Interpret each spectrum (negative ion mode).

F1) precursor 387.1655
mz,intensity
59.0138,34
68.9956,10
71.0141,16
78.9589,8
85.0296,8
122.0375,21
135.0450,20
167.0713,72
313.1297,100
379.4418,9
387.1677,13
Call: Composition C18H27O9-; not identified further. Estimated probability 0.98. RT = 319 s CE 60.
Peak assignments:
387.1677 = C18H27O9- (precursor)
313.1297 = C15H21O7- (C3H6O2 lost)
167.0713 = C9H11O3-
135.0450 = C8H7O2-
122.0375 = C7H6O2-•
85.0296 = C4H5O2-
71.0141 = C3H3O2-
59.0138 = C2H3O2-

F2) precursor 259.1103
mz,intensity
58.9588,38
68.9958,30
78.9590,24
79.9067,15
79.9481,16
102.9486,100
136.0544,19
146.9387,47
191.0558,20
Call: No confident match or formula. RT = 319 s CE 60.

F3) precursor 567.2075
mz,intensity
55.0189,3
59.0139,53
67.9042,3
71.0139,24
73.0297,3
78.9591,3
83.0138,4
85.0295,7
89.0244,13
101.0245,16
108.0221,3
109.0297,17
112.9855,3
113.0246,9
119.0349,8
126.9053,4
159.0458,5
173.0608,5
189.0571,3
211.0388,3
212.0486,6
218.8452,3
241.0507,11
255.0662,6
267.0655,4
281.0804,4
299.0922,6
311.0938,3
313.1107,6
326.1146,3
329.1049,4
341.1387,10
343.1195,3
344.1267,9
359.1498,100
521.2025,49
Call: Composition C27H35O13-; not identified further. Likely class: Lignan glycosides. Estimated probability 1.00. RT = 320 s CE 60.
Peak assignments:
521.2025 = C26H33O11- (CH2O2 lost)
359.1498 = C20H23O6-
341.1387 = C20H21O5-
299.0922 = C17H15O5-
267.0655 = C16H11O4-
255.0662 = C15H11O4-
241.0507 = C14H9O4-
173.0608 = C11H9O2-
159.0458 = C10H7O2-
119.0349 = C4H7O4-
113.0246 = C5H5O3-
109.0297 = C6H5O2-
101.0245 = C4H5O3-
89.0244 = C3H5O3-
85.0295 = C4H5O2-
71.0139 = C3H3O2-
59.0139 = C2H3O2-

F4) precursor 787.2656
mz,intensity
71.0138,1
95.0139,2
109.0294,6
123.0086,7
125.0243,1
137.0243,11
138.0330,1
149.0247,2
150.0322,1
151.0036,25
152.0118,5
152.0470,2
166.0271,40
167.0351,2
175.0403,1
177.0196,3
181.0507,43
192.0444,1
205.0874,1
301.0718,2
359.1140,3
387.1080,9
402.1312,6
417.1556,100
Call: [M+HCOO]- of Eleutheroside E (C34H46O18); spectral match. COc1cc(C2OCC3C(c4cc(OC)c(OC5OC(CO)C(O)C(O)C5O)c(OC)c4)OCC23)cc(OC)c1OC1OC(CO)C(O)C(O)C1O A positional isomer or stereoisomer could give the same spectrum. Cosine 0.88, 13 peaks. RT = 320 s CE 60.
Peak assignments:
417.1556 = C22H25O8-
387.1080 = C20H19O8-
359.1140 = C19H19O7-
181.0507 = C9H9O4-
177.0196 = C9H5O4-
175.0403 = C10H7O3-
167.0351 = C8H7O4-
166.0271 = C8H6O4-•
137.0243 = C7H5O3-
109.0294 = C6H5O2-

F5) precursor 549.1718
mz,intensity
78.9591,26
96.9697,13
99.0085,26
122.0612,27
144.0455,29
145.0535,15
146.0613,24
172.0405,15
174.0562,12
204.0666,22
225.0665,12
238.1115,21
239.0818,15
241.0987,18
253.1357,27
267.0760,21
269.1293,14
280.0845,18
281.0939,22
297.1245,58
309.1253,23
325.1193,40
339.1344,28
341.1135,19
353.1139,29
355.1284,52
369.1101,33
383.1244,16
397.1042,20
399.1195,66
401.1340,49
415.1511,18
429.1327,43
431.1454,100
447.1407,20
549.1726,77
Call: Level 4: C23H29ClF3N4O6-. RT = 320 s CE 60.
Peak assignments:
549.1726 = C23H29ClF3N4O6- (precursor)
429.1327 = C21H22ClN4O4-
383.1244 = C17H23ClF3O4-
369.1101 = C17H17ClF3N4-
353.1139 = C16H21ClF3O3-
339.1344 = C16H23ClF3O2-
325.1193 = C15H21ClF3O2-
238.1115 = C12H17ClN3-
204.0666 = C11H10NO3-
172.0405 = C10H6NO2-
144.0455 = C9H6NO-
122.0612 = C7H8NO-
99.0085 = C4H3O3-
96.9697 = CH2ClO3-
78.9591 = CClO2-

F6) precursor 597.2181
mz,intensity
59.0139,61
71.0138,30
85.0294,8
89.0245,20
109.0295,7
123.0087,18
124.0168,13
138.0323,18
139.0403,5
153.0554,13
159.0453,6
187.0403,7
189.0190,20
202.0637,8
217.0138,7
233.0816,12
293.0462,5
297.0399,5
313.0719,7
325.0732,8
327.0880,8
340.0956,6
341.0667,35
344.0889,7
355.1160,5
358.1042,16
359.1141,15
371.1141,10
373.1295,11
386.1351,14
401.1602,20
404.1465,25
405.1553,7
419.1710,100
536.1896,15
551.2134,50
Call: Composition C28H37O14-; not identified further. Likely class: Lignan glycosides. Estimated probability 1.00. RT = 320 s CE 60.
Peak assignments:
551.2134 = C27H35O12- (CH2O2 lost)
536.1896 = C26H32O12-•
419.1710 = C22H27O8-
405.1553 = C21H25O8-
401.1602 = C22H25O7-
373.1295 = C20H21O7-
371.1141 = C20H19O7-
359.1141 = C19H19O7-
327.0880 = C18H15O6-
313.0719 = C17H13O6-
297.0399 = C16H9O6-
293.0462 = C17H9O5-
233.0816 = C13H13O4-
187.0403 = C11H7O3-
159.0453 = C10H7O2-
153.0554 = C8H9O3-
139.0403 = C7H7O3-
138.0323 = C7H6O3-•
124.0168 = C6H4O3-•
109.0295 = C6H5O2-
89.0245 = C3H5O3-
85.0294 = C4H5O2-
71.0138 = C3H3O2-
59.0139 = C2H3O2-

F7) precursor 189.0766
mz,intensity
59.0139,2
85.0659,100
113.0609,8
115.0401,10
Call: C8H13O5-; most likely C8H14O5 as [M-H]-. No structure assigned. Estimated probability 0.99. RT = 321 s CE 60.
Peak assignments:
115.0401 = C5H7O3- (C3H6O2 lost)
113.0609 = C6H9O2- (C2H4O3 lost)
85.0659 = C5H9O-
Chance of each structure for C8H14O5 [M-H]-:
3-hydroxy-3-methoxycarbonyl-4-methylpentanoic acid, COC(=O)C(O)(CC(=O)O)C(C)C: 0.26
COC(=O)CC(O)(C(=O)O)C(C)C (in silico): 0.04
CCCC(O)(CC(=O)O)C(=O)OC (in silico): 0.03
other: 0.67

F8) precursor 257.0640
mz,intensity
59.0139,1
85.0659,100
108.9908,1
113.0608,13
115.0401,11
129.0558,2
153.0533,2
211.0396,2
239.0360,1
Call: C9H14NaO7-; most likely C8H14O5 as [M-H+HCOONa]-. No structure assigned. Another ion of the same compound would help confirm this. Estimated probability 0.91. RT = 321 s CE 60.
Peak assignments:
115.0401 = C5H7O3-
113.0608 = C6H9O2-
85.0659 = C5H9O-

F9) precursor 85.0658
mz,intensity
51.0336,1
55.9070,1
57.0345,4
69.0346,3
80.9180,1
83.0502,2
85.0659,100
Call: C5H9O-; most likely C5H10O as [M-H]-. No structure assigned. Estimated probability 0.95. RT = 321 s CE 60.
Peak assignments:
85.0659 = C5H9O- (precursor)
69.0346 = C4H5O- (CH4 lost)
57.0345 = C3H5O- (C2H4 lost)
Chance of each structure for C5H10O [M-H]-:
PRENOL, CC(C)=CCO: 0.12
2-Methyl-2-buten-1-ol, CC=C(C)CO: 0.04
Pentanal, CCCCC=O: 0.04
other: 0.80

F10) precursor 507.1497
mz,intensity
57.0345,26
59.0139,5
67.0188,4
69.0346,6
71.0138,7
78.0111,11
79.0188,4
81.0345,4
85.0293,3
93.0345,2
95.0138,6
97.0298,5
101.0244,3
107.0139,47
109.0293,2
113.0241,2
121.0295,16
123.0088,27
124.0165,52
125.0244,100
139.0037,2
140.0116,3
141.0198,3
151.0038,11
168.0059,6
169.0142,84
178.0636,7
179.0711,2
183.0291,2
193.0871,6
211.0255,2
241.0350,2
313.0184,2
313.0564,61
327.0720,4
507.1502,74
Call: Composition C24H27O12-; not identified further. Likely class: Organooxygen compounds. Estimated probability 0.99. RT = 323 s CE 60.
Peak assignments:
507.1502 = C24H27O12- (precursor)
327.0720 = C14H15O9-
313.0564 = C13H13O9-
193.0871 = C11H13O3-
169.0142 = C7H5O5-
125.0244 = C6H5O3-
124.0165 = C6H4O3-•
121.0295 = C7H5O2-
97.0298 = C5H5O2-
95.0138 = C5H3O2-
71.0138 = C3H3O2-
69.0346 = C4H5O-
59.0139 = C2H3O2-
57.0345 = C3H5O-

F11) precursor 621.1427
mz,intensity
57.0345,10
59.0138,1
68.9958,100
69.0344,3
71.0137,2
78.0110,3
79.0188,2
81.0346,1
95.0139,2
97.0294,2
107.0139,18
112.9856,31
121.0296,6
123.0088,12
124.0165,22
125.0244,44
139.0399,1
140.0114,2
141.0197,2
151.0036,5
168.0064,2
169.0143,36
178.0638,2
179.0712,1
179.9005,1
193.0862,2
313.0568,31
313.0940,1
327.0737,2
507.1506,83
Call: C26H28F3O14-; most likely C24H28O12 as [M+CF3COO]-. No structure assigned. Another ion of the same compound would help confirm this. Estimated probability 0.92. RT = 323 s CE 60.
Peak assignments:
169.0143 = C7H5O5-
125.0244 = C6H5O3-
124.0165 = C6H4O3-•
121.0296 = C7H5O2-
112.9856 = C2F3O2-
68.9958 = CF3-
57.0345 = C3H5O-

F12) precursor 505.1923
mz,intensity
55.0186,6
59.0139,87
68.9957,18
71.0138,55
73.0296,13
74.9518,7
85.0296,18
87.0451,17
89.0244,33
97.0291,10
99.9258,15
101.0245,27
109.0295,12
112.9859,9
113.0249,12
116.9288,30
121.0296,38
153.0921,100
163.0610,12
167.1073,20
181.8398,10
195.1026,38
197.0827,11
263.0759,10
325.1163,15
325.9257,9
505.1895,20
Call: C22H33O13-; most likely C22H34O13 as [M-H]-. No structure assigned. Estimated probability 0.98. RT = 324 s CE 60.
Peak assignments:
505.1895 = C22H33O13- (precursor)
197.0827 = C10H13O4-
195.1026 = C11H15O3-
167.1073 = C10H15O2-
163.0610 = C6H11O5-
153.0921 = C9H13O2-
121.0296 = C7H5O2-
113.0249 = C5H5O3-
109.0295 = C6H5O2-
101.0245 = C4H5O3-
97.0291 = C5H5O2-
89.0244 = C3H5O3-
87.0451 = C4H7O2-
85.0296 = C4H5O2-
73.0296 = C3H5O2-
71.0138 = C3H3O2-
59.0139 = C2H3O2-
55.0186 = C3H3O-

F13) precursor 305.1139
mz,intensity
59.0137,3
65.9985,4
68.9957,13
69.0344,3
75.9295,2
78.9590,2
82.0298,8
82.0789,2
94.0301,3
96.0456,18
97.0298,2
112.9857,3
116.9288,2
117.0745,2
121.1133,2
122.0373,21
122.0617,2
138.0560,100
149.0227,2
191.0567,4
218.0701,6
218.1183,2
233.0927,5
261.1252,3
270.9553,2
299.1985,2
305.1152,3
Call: C15H17N2O5-; most likely C15H18N2O5 as [M-H]-. No structure assigned. Estimated probability 0.96. RT = 324 s CE 60.
Peak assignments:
305.1152 = C15H17N2O5- (precursor)
233.0927 = C12H13N2O3- (C3H4O2 lost)
138.0560 = C7H8NO2-
122.0373 = C7H6O2-•
96.0456 = C5H6NO-
82.0298 = C4H4NO-

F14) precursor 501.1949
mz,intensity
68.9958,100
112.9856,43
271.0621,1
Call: Composition C21H34NaO12-; not identified further. Another ion of the same compound would help confirm this. Estimated probability 0.97. RT = 325 s CE 60.
Peak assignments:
112.9856 = C2H2NaO4-
68.9958 = CH2NaO2-

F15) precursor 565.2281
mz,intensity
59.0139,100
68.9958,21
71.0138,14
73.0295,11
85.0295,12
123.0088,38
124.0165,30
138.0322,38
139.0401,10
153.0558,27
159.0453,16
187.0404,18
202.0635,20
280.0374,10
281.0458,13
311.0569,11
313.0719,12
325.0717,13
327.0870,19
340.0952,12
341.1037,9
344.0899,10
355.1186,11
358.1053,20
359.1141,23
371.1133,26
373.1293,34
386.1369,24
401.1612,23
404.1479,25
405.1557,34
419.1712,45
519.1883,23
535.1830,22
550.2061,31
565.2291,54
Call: Composition C28H37O12-; not identified further. Estimated probability 1.00. RT = 326 s CE 60.
Peak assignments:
565.2291 = C28H37O12- (precursor)
550.2061 = C27H34O12-•
535.1830 = C26H31O12- (C2H6 lost)
519.1883 = C26H31O11- (C2H6O lost)
419.1712 = C22H27O8-
405.1557 = C21H25O8-
404.1479 = C21H24O8-•
401.1612 = C22H25O7-
386.1369 = C21H22O7-•
373.1293 = C20H21O7-
371.1133 = C20H19O7-
359.1141 = C19H19O7-
358.1053 = C19H18O7-•
355.1186 = C20H19O6-
341.1037 = C19H17O6-
340.0952 = C19H16O6-•
327.0870 = C18H15O6-
313.0719 = C17H13O6-
281.0458 = C16H9O5-
202.0635 = C12H10O3-•
187.0404 = C11H7O3-
159.0453 = C10H7O2-
153.0558 = C8H9O3-
139.0401 = C7H7O3-
138.0322 = C7H6O3-•
124.0165 = C6H4O3-•
85.0295 = C4H5O2-
73.0295 = C3H5O2-
71.0138 = C3H3O2-
59.0139 = C2H3O2-

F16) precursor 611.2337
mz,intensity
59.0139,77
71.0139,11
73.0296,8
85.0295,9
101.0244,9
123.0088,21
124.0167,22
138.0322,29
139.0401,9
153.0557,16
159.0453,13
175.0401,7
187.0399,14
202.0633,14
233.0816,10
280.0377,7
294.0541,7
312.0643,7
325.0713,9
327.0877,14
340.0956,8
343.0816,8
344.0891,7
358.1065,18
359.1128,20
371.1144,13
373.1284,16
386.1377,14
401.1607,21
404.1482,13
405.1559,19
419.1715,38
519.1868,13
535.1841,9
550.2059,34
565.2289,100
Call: Composition C29H39O14-; not identified further. Estimated probability 1.00. RT = 326 s CE 60.
Peak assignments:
565.2289 = C28H37O12- (CH2O2 lost)
550.2059 = C27H34O12-•
519.1868 = C26H31O11- (C3H8O3 lost)
419.1715 = C22H27O8-
405.1559 = C21H25O8-
404.1482 = C21H24O8-•
401.1607 = C22H25O7-
386.1377 = C21H22O7-•
373.1284 = C20H21O7-
371.1144 = C20H19O7-
359.1128 = C19H19O7-
358.1065 = C19H18O7-•
343.0816 = C18H15O7-
327.0877 = C18H15O6-
325.0713 = C18H13O6-
233.0816 = C13H13O4-
202.0633 = C12H10O3-•
187.0399 = C11H7O3-
175.0401 = C10H7O3-
159.0453 = C10H7O2-
153.0557 = C8H9O3-
139.0401 = C7H7O3-
138.0322 = C7H6O3-•
124.0167 = C6H4O3-•
101.0244 = C4H5O3-
85.0295 = C4H5O2-
73.0296 = C3H5O2-
71.0139 = C3H3O2-
59.0139 = C2H3O2-

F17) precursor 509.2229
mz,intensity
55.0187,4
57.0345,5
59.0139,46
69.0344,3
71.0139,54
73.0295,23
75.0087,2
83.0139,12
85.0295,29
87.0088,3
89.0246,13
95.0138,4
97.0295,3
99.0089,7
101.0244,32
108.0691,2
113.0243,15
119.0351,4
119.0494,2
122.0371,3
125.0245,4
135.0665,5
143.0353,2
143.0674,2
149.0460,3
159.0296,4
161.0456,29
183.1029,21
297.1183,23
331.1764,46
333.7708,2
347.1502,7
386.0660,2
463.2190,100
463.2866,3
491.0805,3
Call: Composition C22H37O13-; not identified further. Likely class: Prenol lipids. Estimated probability 1.00. RT = 327 s CE 60.
Peak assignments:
463.2190 = C21H35O11- (CH2O2 lost)
347.1502 = C19H23O6-
331.1764 = C16H27O7-
297.1183 = C11H21O9-
183.1029 = C10H15O3-
161.0456 = C6H9O5-
159.0296 = C6H7O5-
135.0665 = C5H11O4-
125.0245 = C6H5O3-
119.0351 = C4H7O4-
113.0243 = C5H5O3-
101.0244 = C4H5O3-
99.0089 = C4H3O3-
89.0246 = C3H5O3-
85.0295 = C4H5O2-
83.0139 = C4H3O2-
73.0295 = C3H5O2-
71.0139 = C3H3O2-
59.0139 = C2H3O2-
57.0345 = C3H5O-
55.0187 = C3H3O-

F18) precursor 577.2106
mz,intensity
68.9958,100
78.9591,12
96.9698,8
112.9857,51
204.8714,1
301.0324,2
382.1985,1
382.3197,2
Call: Composition C23H38NaO15-; not identified further. Another ion of the same compound would help confirm this. Estimated probability 0.90. RT = 329 s CE 60.
Peak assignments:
112.9857 = C2H2NaO4-
68.9958 = CH2NaO2-

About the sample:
Acquired on: Thermo Q Exactive Orbitrap
Sample: run type: pooled QC; method: negative mode; chromatography: Reversed phase; ACQUITY UPLC BEH C18 (100 x 2.1mm,1.7um); material: Plant
Project: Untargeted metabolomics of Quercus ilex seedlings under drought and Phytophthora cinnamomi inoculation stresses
